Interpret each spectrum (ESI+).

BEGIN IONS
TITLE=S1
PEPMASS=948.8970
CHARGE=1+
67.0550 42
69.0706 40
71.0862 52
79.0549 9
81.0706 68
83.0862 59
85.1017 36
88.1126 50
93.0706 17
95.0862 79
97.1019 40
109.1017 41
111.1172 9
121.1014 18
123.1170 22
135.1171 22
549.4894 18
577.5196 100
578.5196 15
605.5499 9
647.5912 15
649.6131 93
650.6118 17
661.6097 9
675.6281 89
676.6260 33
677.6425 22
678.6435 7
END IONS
The ion is C60H118NO6+. Class: Glycerolipids. Retention time: 17.7 min.
Assigned peaks: 67.0550 C5H7+; 69.0706 C5H9+; 71.0862 C5H11+; 79.0549 C6H7+; 81.0706 C6H9+; 83.0862 C6H11+; 85.1017 C6H13+; 93.0706 C7H9+; 95.0862 C7H11+; 97.1019 C7H13+; 109.1017 C8H13+; 111.1172 C8H15+; 121.1014 C9H13+; 123.1170 C9H15+; 135.1171 C10H15+; 549.4894 C35H65O4+; 577.5196 C37H69O4+; 578.5196 C36H68NO4+; 605.5499 C39H73O4+; 647.5912 C41H77NO4+•; 649.6131 C42H81O4+; 650.6118 C41H80NO4+; 675.6281 C44H83O4+; 676.6260 C43H82NO4+; 677.6425 C44H85O4+

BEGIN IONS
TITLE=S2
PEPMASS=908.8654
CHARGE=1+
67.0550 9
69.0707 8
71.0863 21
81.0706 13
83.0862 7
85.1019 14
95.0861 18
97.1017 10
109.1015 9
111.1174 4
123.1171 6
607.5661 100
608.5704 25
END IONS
triacylglycerol; TG 54:0; C57H110O6; [M+NH4]+. Retention time: 17.7 min.
Assigned peaks: 67.0550 C5H7+; 69.0707 C5H9+; 71.0863 C5H11+; 81.0706 C6H9+; 83.0862 C6H11+; 85.1019 C6H13+; 95.0861 C7H11+; 97.1017 C7H13+; 109.1015 C8H13+; 123.1171 C9H15+; 607.5661 C39H75O4+

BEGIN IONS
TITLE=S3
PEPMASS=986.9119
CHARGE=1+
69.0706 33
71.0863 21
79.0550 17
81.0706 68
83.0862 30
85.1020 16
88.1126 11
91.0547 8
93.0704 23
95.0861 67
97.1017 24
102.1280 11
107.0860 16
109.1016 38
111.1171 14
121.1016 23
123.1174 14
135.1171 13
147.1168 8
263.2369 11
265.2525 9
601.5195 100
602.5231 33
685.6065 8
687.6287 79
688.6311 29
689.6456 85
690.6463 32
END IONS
The ion is C63H120NO6+. Retention time: 17.7 min.
Assigned peaks: 69.0706 C5H9+; 71.0863 C5H11+; 79.0550 C6H7+; 81.0706 C6H9+; 83.0862 C6H11+; 85.1020 C6H13+; 91.0547 C7H7+; 93.0704 C7H9+; 95.0861 C7H11+; 97.1017 C7H13+; 107.0860 C8H11+; 109.1016 C8H13+; 111.1171 C8H15+; 121.1016 C9H13+; 123.1174 C9H15+; 135.1171 C10H15+; 147.1168 C11H15+; 263.2369 C18H31O+; 265.2525 C18H33O+; 601.5195 C39H69O4+; 687.6287 C45H83O4+; 689.6456 C45H85O4+

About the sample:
Organism or sample type: Homo sapiens
Instrument: Q-Exactive
Study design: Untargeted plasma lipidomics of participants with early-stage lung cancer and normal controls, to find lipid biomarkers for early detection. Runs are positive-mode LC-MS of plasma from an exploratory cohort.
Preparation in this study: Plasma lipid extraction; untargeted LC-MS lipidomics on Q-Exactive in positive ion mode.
Material: plasma
Method: positive mode LC-MS, Q-Exactive
Clinical group: normal control
Project: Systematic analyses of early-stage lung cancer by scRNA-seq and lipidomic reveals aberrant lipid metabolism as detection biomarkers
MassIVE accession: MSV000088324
